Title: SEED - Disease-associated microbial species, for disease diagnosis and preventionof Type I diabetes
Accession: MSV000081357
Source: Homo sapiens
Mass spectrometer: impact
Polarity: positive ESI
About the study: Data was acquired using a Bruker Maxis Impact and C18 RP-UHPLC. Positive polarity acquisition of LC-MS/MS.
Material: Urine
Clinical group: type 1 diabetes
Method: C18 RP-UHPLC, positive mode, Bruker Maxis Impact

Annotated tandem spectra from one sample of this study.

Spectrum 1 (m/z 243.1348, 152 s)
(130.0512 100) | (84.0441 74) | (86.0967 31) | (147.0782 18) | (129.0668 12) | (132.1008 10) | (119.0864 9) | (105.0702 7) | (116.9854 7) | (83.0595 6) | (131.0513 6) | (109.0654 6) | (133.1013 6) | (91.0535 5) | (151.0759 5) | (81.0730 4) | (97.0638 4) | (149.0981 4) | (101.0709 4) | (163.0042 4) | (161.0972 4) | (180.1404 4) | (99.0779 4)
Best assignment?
Likely formula C11H18N2O4 ([M+H]+, ion C11H19N2O4+).
Peak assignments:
  m/z 151.0759 C9H11O2+
  m/z 133.1013 C10H13+
  m/z 130.0512 C5H8NO3+
  m/z 129.0668 C5H9N2O2+
  m/z 119.0864 C9H11+
  m/z 109.0654 C7H9O+
  m/z 105.0702 C8H9+
  m/z 101.0709 C4H9N2O+
  m/z 91.0535 C7H7+
  m/z 86.0967 C5H12N+
  m/z 84.0441 C4H6NO+
  m/z 83.0595 C4H7N2+
Chance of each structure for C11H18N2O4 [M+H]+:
  5-amino-2-(hex-2-enoylamino)-5-oxopentanoic acid, CCCC=CC(=O)NC(CCC(N)=O)C(=O)O (in silico): 0.19
  other: 0.81

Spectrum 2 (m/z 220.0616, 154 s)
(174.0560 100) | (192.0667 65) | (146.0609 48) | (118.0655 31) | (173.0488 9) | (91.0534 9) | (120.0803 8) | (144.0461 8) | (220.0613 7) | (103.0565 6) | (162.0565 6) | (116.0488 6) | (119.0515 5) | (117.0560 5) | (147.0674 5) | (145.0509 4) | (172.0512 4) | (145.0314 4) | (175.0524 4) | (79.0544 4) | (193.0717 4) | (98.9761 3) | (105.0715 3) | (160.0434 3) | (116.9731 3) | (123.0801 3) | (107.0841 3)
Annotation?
Likely formula C11H9NO4 ([M+H]+, ion C11H10NO4+).
Peak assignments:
  m/z 220.0613 C11H10NO4+ (precursor)
  m/z 192.0667 C10H10NO3+
  m/z 174.0560 C10H8NO2+
  m/z 162.0565 C9H8NO2+
  m/z 146.0609 C9H8NO+
  m/z 120.0803 C8H10N+
  m/z 118.0655 C8H8N+
  m/z 116.0488 C8H6N+
  m/z 91.0534 C7H7+
Chance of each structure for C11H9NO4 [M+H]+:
  4-hydroxy-8-methoxyquinoline-2-carboxylic acid, COc1cccc2c(O)cc(C(=O)O)nc12: 0.40
  2-(8-hydroxy-4-oxo-1H-quinolin-2-yl)acetic acid, O=C(O)Cc1cc(=O)c2cccc(O)c2[nH]1: 0.04
  other: 0.56

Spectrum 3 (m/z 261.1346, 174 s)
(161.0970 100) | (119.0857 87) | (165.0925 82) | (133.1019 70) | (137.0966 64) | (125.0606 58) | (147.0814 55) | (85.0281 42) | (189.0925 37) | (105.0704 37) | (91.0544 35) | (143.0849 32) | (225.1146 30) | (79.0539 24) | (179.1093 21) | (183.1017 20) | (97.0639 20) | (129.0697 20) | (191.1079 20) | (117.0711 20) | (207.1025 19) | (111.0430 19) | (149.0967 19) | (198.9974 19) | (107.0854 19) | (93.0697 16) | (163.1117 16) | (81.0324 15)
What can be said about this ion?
Likely formula C12H20O6 ([M+H]+, ion C12H21O6+).
Peak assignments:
  m/z 207.1025 C12H15O3+
  m/z 189.0925 C12H13O2+
  m/z 183.1017 C10H15O3+
  m/z 165.0925 C10H13O2+
  m/z 163.1117 C11H15O+
  m/z 161.0970 C11H13O+
  m/z 149.0967 C10H13O+
  m/z 147.0814 C10H11O+
  m/z 143.0849 C11H11+
  m/z 137.0966 C9H13O+
  m/z 133.1019 C10H13+
  m/z 129.0697 C10H9+
  m/z 125.0606 C7H9O2+
  m/z 119.0857 C9H11+
  m/z 117.0711 C9H9+
  m/z 107.0854 C8H11+
  m/z 105.0704 C8H9+
  m/z 97.0639 C6H9O+
  m/z 93.0697 C7H9+
  m/z 91.0544 C7H7+
  m/z 85.0281 C4H5O2+
  m/z 79.0539 C6H7+

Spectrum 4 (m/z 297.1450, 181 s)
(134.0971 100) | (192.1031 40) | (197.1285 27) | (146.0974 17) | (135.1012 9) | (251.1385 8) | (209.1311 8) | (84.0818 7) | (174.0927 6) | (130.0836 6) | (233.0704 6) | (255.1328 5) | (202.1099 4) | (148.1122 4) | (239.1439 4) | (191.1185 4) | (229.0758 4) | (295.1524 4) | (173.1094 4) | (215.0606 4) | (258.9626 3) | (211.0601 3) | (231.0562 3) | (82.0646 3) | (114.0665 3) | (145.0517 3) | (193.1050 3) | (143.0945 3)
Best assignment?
Likely formula C14H20N2O5 ([M+H]+, ion C14H21N2O5+).
Peak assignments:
  m/z 251.1385 C13H19N2O3+
  m/z 197.1285 C10H17N2O2+
  m/z 192.1031 C11H14NO2+
  m/z 191.1185 C11H15N2O+
  m/z 174.0927 C11H12NO+
  m/z 148.1122 C10H14N+
  m/z 146.0974 C10H12N+
  m/z 134.0971 C9H12N+
  m/z 84.0818 C5H10N+
Chance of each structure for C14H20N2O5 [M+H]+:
  CC(=O)NC(CCCCn1cccc1C(=O)CO)C(=O)O (in silico): 0.11
  CC(=O)NC(CCCCn1c(C=O)ccc1CO)C(=O)O (in silico): 0.03
  other: 0.86

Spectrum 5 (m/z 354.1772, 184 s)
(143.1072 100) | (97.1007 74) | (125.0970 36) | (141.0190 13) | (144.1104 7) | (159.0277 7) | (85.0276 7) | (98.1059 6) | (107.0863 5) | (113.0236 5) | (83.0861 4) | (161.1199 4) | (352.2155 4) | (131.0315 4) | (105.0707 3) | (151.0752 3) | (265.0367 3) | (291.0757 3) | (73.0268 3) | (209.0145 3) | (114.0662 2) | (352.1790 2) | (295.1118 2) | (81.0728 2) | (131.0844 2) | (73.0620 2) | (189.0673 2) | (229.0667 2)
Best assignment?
Likely formula C14H24O9 ([M+NH4]+, ion C14H28NO9+).
Peak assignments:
  m/z 143.1072 C8H15O2+
  m/z 141.0190 C6H5O4+
  m/z 125.0970 C8H13O+
  m/z 113.0236 C5H5O3+
  m/z 107.0863 C8H11+
  m/z 97.1007 C7H13+
  m/z 85.0276 C4H5O2+

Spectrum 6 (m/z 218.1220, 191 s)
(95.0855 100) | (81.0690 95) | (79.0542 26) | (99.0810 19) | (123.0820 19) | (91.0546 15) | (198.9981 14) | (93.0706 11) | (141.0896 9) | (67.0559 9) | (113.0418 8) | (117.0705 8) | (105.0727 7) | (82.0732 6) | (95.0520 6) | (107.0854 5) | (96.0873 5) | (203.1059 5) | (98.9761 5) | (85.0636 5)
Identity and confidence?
Composition C10H20NO2S+; not identified further.
Peak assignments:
  m/z 123.0820 C8H11O+
  m/z 117.0705 C9H9+
  m/z 113.0418 C6H9S+
  m/z 107.0854 C8H11+
  m/z 105.0727 C5H13S+
  m/z 99.0810 C6H11O+
  m/z 95.0855 C7H11+
  m/z 93.0706 C7H9+
  m/z 91.0546 C7H7+
  m/z 81.0690 C6H9+
  m/z 79.0542 C6H7+

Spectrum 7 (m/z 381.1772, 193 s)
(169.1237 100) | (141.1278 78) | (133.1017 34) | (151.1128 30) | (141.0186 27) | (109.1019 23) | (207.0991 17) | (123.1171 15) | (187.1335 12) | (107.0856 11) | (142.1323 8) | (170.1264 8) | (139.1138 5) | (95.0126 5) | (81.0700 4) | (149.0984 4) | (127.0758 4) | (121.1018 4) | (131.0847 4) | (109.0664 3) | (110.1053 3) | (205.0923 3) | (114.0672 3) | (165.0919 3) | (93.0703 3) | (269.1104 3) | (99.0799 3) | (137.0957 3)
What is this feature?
Likely formula C16H28O10 ([M+H]+, ion C16H29O10+).
Peak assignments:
  m/z 187.1335 C10H19O3+
  m/z 169.1237 C10H17O2+
  m/z 151.1128 C10H15O+
  m/z 141.1278 C9H17O+
  m/z 141.0186 C6H5O4+
  m/z 133.1017 C10H13+
  m/z 123.1171 C9H15+
  m/z 109.1019 C8H13+
  m/z 107.0856 C8H11+
  m/z 95.0126 C5H3O2+
  m/z 81.0700 C6H9+

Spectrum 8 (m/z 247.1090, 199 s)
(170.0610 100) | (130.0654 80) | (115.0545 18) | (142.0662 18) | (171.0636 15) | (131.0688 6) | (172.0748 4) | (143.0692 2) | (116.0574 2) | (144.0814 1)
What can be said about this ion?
Composition C13H15N2O3+; not identified further.
Peak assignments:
  m/z 170.0610 C11H8NO+
  m/z 142.0662 C10H8N+
  m/z 130.0654 C9H8N+
  m/z 115.0545 C9H7+

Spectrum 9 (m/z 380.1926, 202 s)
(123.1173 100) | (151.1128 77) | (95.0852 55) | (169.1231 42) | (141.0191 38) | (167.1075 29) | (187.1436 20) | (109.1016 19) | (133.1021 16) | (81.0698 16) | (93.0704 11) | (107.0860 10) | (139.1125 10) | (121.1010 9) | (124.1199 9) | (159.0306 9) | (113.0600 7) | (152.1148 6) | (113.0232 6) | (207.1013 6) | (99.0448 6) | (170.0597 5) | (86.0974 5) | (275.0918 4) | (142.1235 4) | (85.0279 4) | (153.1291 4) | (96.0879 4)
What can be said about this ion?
Likely formula C16H26O9 ([M+NH4]+, ion C16H30NO9+).
Peak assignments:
  m/z 207.1013 C12H15O3+
  m/z 170.0597 C11H8NO+
  m/z 169.1231 C10H17O2+
  m/z 167.1075 C10H15O2+
  m/z 151.1128 C10H15O+
  m/z 141.0191 C6H5O4+
  m/z 139.1125 C9H15O+
  m/z 133.1021 C10H13+
  m/z 123.1173 C9H15+
  m/z 121.1010 C9H13+
  m/z 113.0600 C6H9O2+
  m/z 113.0232 C5H5O3+
  m/z 109.1016 C8H13+
  m/z 107.0860 C8H11+
  m/z 99.0448 C5H7O2+
  m/z 95.0852 C7H11+
  m/z 93.0704 C7H9+
  m/z 85.0279 C4H5O2+
  m/z 81.0698 C6H9+

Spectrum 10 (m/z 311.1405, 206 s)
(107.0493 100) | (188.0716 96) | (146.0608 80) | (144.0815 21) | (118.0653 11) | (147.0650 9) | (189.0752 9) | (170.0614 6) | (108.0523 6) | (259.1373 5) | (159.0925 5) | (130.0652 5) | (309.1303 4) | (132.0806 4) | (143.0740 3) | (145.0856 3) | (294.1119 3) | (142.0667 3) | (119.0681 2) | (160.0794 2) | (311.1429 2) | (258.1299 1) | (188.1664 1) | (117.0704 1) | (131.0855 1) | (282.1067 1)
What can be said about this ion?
Level 3: C18H18N2O3 | [M+H]+ | O=C(O)C(Cc1c[nH]c2ccccc12)NCc1ccccc1O or isomer.
Peak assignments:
  m/z 311.1429 C18H19N2O3+ (precursor)
  m/z 294.1119 C18H16NO3+
  m/z 188.0716 C11H10NO2+
  m/z 170.0614 C11H8NO+
  m/z 159.0925 C10H11N2+
  m/z 146.0608 C9H8NO+
  m/z 144.0815 C10H10N+
  m/z 132.0806 C9H10N+
  m/z 130.0652 C9H8N+
  m/z 118.0653 C8H8N+
  m/z 107.0493 C7H7O+

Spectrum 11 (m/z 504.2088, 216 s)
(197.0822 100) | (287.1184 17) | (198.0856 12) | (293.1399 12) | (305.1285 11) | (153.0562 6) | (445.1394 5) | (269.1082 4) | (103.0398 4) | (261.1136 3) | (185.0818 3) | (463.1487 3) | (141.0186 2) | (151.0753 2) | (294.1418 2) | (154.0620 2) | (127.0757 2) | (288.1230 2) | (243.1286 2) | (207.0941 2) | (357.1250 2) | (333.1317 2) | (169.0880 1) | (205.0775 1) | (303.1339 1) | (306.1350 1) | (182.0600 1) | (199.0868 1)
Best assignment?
Likely formula C22H30O12 ([M+NH4]+, ion C22H34NO12+).
Peak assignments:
  m/z 305.1285 C16H19NO5+•
  m/z 293.1399 C16H21O5+
  m/z 197.0822 C10H13O4+
  m/z 153.0562 C8H9O3+

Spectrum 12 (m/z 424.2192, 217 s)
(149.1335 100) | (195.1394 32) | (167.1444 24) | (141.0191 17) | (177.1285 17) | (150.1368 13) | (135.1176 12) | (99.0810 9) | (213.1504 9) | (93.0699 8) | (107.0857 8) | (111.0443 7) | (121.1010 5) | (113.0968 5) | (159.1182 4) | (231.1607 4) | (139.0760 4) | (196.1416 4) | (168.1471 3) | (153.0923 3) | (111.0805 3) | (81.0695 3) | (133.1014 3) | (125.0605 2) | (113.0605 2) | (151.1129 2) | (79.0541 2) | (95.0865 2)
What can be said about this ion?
Likely formula C18H30O10 ([M+NH4]+, ion C18H34NO10+).
Peak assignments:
  m/z 231.1607 C12H23O4+
  m/z 213.1504 C12H21O3+
  m/z 195.1394 C12H19O2+
  m/z 177.1285 C12H17O+
  m/z 167.1444 C11H19O+
  m/z 159.1182 C12H15+
  m/z 149.1335 C11H17+
  m/z 141.0191 C6H5O4+
  m/z 139.0760 C8H11O2+
  m/z 135.1176 C10H15+
  m/z 121.1010 C9H13+
  m/z 113.0968 C7H13O+
  m/z 111.0443 C6H7O2+
  m/z 107.0857 C8H11+
  m/z 99.0810 C6H11O+
  m/z 93.0699 C7H9+

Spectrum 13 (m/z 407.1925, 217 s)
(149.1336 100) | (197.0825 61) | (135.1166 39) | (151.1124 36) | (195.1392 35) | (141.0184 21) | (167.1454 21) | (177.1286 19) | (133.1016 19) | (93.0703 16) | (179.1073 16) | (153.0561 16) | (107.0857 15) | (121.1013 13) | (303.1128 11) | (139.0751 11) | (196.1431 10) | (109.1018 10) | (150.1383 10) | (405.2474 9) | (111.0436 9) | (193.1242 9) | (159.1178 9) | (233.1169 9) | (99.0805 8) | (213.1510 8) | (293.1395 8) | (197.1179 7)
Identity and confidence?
Likely formula C18H30O10 ([M+H]+, ion C18H31O10+).
Peak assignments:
  m/z 293.1395 C16H21O5+
  m/z 197.1179 C11H17O3+
  m/z 197.0825 C10H13O4+
  m/z 195.1392 C12H19O2+
  m/z 193.1242 C12H17O2+
  m/z 179.1073 C11H15O2+
  m/z 177.1286 C12H17O+
  m/z 159.1178 C12H15+
  m/z 153.0561 C8H9O3+
  m/z 151.1124 C10H15O+
  m/z 149.1336 C11H17+
  m/z 141.0184 C6H5O4+
  m/z 139.0751 C8H11O2+
  m/z 135.1166 C10H15+
  m/z 133.1016 C10H13+
  m/z 121.1013 C9H13+
  m/z 111.0436 C6H7O2+
  m/z 109.1018 C8H13+
  m/z 107.0857 C8H11+
  m/z 99.0805 C6H11O+
  m/z 93.0703 C7H9+

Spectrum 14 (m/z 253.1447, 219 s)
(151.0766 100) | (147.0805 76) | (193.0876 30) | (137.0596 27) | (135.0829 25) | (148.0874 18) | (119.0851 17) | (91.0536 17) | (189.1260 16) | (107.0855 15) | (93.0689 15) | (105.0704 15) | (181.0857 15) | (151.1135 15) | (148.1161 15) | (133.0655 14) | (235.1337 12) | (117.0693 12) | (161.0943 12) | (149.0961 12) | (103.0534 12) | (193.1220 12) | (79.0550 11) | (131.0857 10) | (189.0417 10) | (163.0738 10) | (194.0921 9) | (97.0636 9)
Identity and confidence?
Likely formula C14H20O4 ([M+H]+, ion C14H21O4+).
Peak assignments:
  m/z 235.1337 C14H19O3+
  m/z 193.1220 C12H17O2+
  m/z 193.0876 C11H13O3+
  m/z 181.0857 C10H13O3+
  m/z 151.0766 C9H11O2+
  m/z 149.0961 C10H13O+
  m/z 147.0805 C10H11O+
  m/z 137.0596 C8H9O2+
  m/z 133.0655 C9H9O+
  m/z 131.0857 C10H11+
  m/z 119.0851 C9H11+
  m/z 117.0693 C9H9+
  m/z 107.0855 C8H11+
  m/z 105.0704 C8H9+
  m/z 103.0534 C8H7+
  m/z 91.0536 C7H7+
  m/z 79.0550 C6H7+

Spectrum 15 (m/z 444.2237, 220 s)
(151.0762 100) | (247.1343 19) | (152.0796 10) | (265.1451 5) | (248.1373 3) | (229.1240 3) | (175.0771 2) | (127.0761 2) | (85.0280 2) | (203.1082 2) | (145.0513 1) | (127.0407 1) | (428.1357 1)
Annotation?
Likely formula C21H30O9 ([M+NH4]+, ion C21H34NO9+).
Peak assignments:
  m/z 265.1451 C15H21O4+
  m/z 247.1343 C15H19O3+
  m/z 151.0762 C9H11O2+
Chance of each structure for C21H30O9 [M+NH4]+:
  gamma-CEHC Glc, Cc1c(OC2OC(CO)C(O)C(O)C2O)cc2c(c1C)OC(C)(CCC(=O)O)CC2: 0.37
  other: 0.63

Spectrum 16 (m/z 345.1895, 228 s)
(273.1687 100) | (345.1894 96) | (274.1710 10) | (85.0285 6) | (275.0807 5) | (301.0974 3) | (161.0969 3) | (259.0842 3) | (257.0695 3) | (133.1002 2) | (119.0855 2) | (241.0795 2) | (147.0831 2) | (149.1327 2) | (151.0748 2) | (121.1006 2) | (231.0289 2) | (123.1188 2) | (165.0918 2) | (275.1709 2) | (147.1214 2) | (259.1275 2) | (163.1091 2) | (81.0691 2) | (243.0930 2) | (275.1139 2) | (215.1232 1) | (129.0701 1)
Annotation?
Likely formula C15H30O7 ([M+Na]+, ion C15H30NaO7+).
Peak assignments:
  m/z 345.1894 C15H30NaO7+ (precursor)
  m/z 85.0285 C4H5O2+
Chance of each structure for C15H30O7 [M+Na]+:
  CCCCOCCOCCOCCOCCOCCC(=O)O: 0.26
  CC(O)COC(C)COC(C)COC(C)COCCC(=O)O: 0.07
  CC(O)COC(C)COC(C)COC(C)COC(C)C(=O)O (in silico): 0.06
  other: 0.61

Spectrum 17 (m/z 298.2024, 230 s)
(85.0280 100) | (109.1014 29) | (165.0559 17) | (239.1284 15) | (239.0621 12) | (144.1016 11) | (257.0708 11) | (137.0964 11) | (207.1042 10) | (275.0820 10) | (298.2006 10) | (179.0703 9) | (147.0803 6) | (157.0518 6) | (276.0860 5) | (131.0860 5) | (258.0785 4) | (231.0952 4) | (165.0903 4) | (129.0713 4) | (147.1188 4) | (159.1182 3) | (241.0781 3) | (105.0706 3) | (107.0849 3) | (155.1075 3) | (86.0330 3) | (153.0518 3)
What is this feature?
Fragments are those of a acylcarnitine. Mass fits CAR 9:2, C16H27NO4, as [M+H]+.
Peak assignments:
  m/z 298.2006 C16H28NO4+ (precursor)
  m/z 239.1284 C13H19O4+
  m/z 147.0803 C10H11O+
  m/z 144.1016 C7H14NO2+
  m/z 137.0964 C9H13O+
  m/z 131.0860 C10H11+
  m/z 109.1014 C8H13+
  m/z 85.0280 C4H5O2+

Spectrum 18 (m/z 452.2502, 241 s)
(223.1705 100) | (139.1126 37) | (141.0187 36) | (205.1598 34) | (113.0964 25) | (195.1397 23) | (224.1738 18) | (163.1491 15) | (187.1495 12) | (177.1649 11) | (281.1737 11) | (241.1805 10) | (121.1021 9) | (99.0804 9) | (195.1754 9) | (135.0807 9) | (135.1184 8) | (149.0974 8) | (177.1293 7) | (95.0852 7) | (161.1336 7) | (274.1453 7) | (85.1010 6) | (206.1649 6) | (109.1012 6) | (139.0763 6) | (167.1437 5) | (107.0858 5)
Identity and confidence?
Likely formula C20H34O10 ([M+NH4]+, ion C20H38NO10+).
Peak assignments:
  m/z 241.1805 C14H25O3+
  m/z 223.1705 C14H23O2+
  m/z 205.1598 C14H21O+
  m/z 195.1754 C13H23O+
  m/z 195.1397 C12H19O2+
  m/z 187.1495 C14H19+
  m/z 177.1649 C13H21+
  m/z 177.1293 C12H17O+
  m/z 167.1437 C11H19O+
  m/z 163.1491 C12H19+
  m/z 161.1336 C12H17+
  m/z 149.0974 C10H13O+
  m/z 141.0187 C6H5O4+
  m/z 139.1126 C9H15O+
  m/z 139.0763 C8H11O2+
  m/z 135.1184 C10H15+
  m/z 135.0807 C9H11O+
  m/z 121.1021 C9H13+
  m/z 113.0964 C7H13O+
  m/z 109.1012 C8H13+
  m/z 107.0858 C8H11+
  m/z 99.0804 C6H11O+
  m/z 95.0852 C7H11+
  m/z 85.1010 C6H13+

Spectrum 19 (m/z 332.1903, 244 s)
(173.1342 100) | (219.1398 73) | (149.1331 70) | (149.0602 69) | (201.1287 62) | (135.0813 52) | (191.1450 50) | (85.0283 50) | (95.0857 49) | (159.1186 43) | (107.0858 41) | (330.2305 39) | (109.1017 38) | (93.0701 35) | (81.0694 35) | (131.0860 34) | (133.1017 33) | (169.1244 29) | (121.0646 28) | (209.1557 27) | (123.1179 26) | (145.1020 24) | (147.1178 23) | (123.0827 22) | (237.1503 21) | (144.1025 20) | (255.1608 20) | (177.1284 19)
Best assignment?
Composition C16H30NO4S+; not identified further.
Peak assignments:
  m/z 255.1608 C14H23O4+
  m/z 237.1503 C14H21O3+
  m/z 219.1398 C14H19O2+
  m/z 209.1557 C13H21O2+
  m/z 201.1287 C14H17O+
  m/z 191.1450 C13H19O+
  m/z 177.1284 C12H17O+
  m/z 173.1342 C13H17+
  m/z 149.1331 C11H17+
  m/z 149.0602 C9H9O2+
  m/z 147.1178 C11H15+
  m/z 145.1020 C11H13+
  m/z 135.0813 C9H11O+
  m/z 133.1017 C10H13+
  m/z 131.0860 C10H11+
  m/z 123.1179 C9H15+
  m/z 121.0646 C8H9O+
  m/z 109.1017 C8H13+
  m/z 107.0858 C8H11+
  m/z 95.0857 C7H11+
  m/z 93.0701 C7H9+
  m/z 85.0283 C4H5O2+
  m/z 81.0694 C6H9+

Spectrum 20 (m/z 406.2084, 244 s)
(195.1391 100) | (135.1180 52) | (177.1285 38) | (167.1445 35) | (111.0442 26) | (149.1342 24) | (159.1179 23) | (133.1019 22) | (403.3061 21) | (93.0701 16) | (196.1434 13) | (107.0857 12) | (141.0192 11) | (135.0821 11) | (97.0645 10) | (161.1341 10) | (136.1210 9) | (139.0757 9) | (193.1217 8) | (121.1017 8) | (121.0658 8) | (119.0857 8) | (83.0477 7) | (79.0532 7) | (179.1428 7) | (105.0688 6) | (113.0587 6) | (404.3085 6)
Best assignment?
Likely formula C18H28O9 ([M+NH4]+, ion C18H32NO9+).
Peak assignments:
  m/z 195.1391 C12H19O2+
  m/z 193.1217 C12H17O2+
  m/z 179.1428 C12H19O+
  m/z 177.1285 C12H17O+
  m/z 167.1445 C11H19O+
  m/z 161.1341 C12H17+
  m/z 159.1179 C12H15+
  m/z 141.0192 C6H5O4+
  m/z 139.0757 C8H11O2+
  m/z 135.1180 C10H15+
  m/z 133.1019 C10H13+
  m/z 121.1017 C9H13+
  m/z 121.0658 C8H9O+
  m/z 119.0857 C9H11+
  m/z 111.0442 C6H7O2+
  m/z 107.0857 C8H11+
  m/z 97.0645 C6H9O+
  m/z 93.0701 C7H9+

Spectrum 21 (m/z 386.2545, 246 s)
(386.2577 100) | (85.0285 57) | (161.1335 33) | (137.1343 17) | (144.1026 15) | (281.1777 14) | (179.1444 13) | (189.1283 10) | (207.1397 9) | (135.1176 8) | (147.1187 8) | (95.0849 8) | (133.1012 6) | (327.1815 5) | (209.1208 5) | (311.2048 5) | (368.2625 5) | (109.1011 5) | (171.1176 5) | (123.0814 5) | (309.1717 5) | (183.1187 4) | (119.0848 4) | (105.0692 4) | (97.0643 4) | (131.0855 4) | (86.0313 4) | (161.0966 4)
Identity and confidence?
acylcarnitine; CAR 13:2;O2; C20H35NO6; [M+H]+.
Peak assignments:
  m/z 386.2577 C20H36NO6+ (precursor)
  m/z 327.1815 C17H27O6+
  m/z 309.1717 C17H25O5+
  m/z 207.1397 C13H19O2+
  m/z 189.1283 C13H17O+
  m/z 183.1187 C14H15+
  m/z 179.1444 C12H19O+
  m/z 171.1176 C13H15+
  m/z 161.1335 C12H17+
  m/z 161.0966 C11H13O+
  m/z 144.1026 C7H14NO2+
  m/z 135.1176 C10H15+
  m/z 133.1012 C10H13+
  m/z 131.0855 C10H11+
  m/z 123.0814 C8H11O+
  m/z 119.0848 C9H11+
  m/z 109.1011 C8H13+
  m/z 105.0692 C8H9+
  m/z 97.0643 C6H9O+
  m/z 95.0849 C7H11+
  m/z 85.0285 C4H5O2+

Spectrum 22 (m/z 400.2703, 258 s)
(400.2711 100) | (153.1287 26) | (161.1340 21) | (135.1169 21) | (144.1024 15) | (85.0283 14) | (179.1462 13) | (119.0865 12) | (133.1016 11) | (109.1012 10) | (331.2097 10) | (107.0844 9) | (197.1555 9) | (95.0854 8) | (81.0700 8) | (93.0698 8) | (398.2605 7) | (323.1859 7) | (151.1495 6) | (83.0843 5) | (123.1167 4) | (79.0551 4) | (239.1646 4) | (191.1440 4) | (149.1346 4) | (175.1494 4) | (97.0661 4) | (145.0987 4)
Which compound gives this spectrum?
Level 3: CAR 14:2;O2 | C21H37NO6 | [M+H]+.
Peak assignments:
  m/z 400.2711 C21H38NO6+ (precursor)
  m/z 323.1859 C18H27O5+
  m/z 239.1646 C14H23O3+
  m/z 197.1555 C12H21O2+
  m/z 191.1440 C13H19O+
  m/z 175.1494 C13H19+
  m/z 161.1340 C12H17+
  m/z 153.1287 C10H17O+
  m/z 151.1495 C11H19+
  m/z 144.1024 C7H14NO2+
  m/z 135.1169 C10H15+
  m/z 133.1016 C10H13+
  m/z 123.1167 C9H15+
  m/z 119.0865 C9H11+
  m/z 109.1012 C8H13+
  m/z 97.0661 C6H9O+
  m/z 95.0854 C7H11+
  m/z 93.0698 C7H9+
  m/z 85.0283 C4H5O2+
  m/z 81.0700 C6H9+
  m/z 79.0551 C6H7+
